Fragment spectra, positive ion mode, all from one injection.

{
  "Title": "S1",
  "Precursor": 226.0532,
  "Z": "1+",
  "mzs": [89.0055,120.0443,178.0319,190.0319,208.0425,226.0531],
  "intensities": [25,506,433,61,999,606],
  "assignment": ["","C7H6NO+","C9H8NOS+","C10H8NOS+","C10H10NO2S+","precursor"]
}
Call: Ion C10H12NO3S+, likely [M+H]+ of C10H11NO3S; structure open. Confidence 0.96.
Candidates for C10H11NO3S [M+H]+, with the chance of each: OCC1N=C(c2ccccc2O)SC1O (in silico) (5%); Oc1ccccc1C1=NC(C(O)O)CS1 (in silico) (4%); OCC1(O)CSC(c2ccccc2O)=N1 (in silico) (3%); other (88%)

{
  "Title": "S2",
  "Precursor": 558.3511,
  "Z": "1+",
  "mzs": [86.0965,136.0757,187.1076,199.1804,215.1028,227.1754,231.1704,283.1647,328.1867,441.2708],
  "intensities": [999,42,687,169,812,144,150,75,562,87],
  "assignment": ["C5H12N+","C8H10NO+","C8H15N2O3+","C11H23N2O+","C9H15N2O4+","C12H23N2O2+","C11H23N2O3+","C14H23N2O4+","C15H26N3O5+","C21H37N4O6+"]
}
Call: Ion C26H48N5O8+, likely [M+H]+ of C26H47N5O8; structure open. Confidence 0.99.

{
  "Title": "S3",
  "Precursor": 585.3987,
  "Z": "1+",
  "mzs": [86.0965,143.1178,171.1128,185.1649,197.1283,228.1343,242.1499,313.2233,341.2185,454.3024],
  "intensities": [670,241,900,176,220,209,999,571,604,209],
  "assignment": ["C5H12N+","C7H15N2O+","C8H15N2O2+","C10H21N2O+","C10H17N2O2+","C10H18N3O3+","C11H20N3O3+","C15H29N4O3+","C16H29N4O4+","C22H40N5O5+"]
}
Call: Ion C28H53N6O7+, likely [M+H]+ of C28H52N6O7; structure open. Confidence 0.95.

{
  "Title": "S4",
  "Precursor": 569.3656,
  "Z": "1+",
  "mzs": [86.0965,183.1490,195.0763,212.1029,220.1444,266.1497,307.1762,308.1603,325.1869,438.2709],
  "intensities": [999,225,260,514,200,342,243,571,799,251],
  "assignment": ["C5H12N+","C10H19N2O+","C9H11N2O3+","C9H14N3O3+","C12H18N3O+","C13H20N3O3+","","C15H22N3O4+","C15H25N4O4+","C21H36N5O5+"]
}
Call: Ion C27H49N6O7+, likely [M+H]+ of C27H48N6O7; structure open. Confidence 0.98.

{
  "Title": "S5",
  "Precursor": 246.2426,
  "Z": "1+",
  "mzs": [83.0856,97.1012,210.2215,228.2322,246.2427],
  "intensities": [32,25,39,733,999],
  "assignment": ["C6H11+","","C14H28N+","C14H30NO+","precursor"]
}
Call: Ion C14H32NO2+, likely [M+H]+ of C14H31NO2; structure open. Confidence 0.91.

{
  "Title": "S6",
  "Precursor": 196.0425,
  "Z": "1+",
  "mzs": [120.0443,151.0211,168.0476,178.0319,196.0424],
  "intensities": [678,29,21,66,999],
  "assignment": ["C7H6NO+","C8H7OS+","","C9H8NOS+","precursor"]
}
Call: The ion is C9H10NO2S+. Confidence 0.99.

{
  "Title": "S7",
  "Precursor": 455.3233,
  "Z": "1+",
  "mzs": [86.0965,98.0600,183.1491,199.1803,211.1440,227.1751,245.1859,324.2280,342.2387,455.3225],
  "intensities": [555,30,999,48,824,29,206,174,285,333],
  "assignment": ["C5H12N+","C5H8NO+","C10H19N2O+","C11H23N2O+","C11H19N2O2+","","C12H25N2O3+","C17H30N3O3+","C17H32N3O4+","precursor"]
}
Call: Level 3: related to the [M+H]+ ion of diprotin A, CCC(C)C(N)C(=O)N1CCCC1C(=O)NC(C(=O)O)C(C)CC, with +C6H11NO (+113.0841 Da). Likely C23H42N4O5, observed as [M+H]+. Most simply a leucine or isoleucine residue added, position undetermined. The link is tentative.

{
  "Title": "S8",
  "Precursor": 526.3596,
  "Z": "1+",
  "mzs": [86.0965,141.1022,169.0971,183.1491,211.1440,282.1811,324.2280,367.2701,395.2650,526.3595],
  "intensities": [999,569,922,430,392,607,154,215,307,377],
  "assignment": ["C5H12N+","C7H13N2O+","C8H13N2O2+","C10H19N2O+","C11H19N2O2+","C14H24N3O3+","C17H30N3O3+","C19H35N4O3+","C20H35N4O4+","precursor"]
}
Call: Ion C26H48N5O6+, likely [M+H]+ of C26H47N5O6; structure open. Likely class: Polypeptides. Confidence 0.99.
Candidates for C26H47N5O6 [M+H]+, with the chance of each: CC(C)CC(N)C(=O)N1CCCC1C(=O)NC(C)C(=O)NC(CC(C)C)C(=O)NC(CC(C)C)C(=O)O (13%); other (87%)
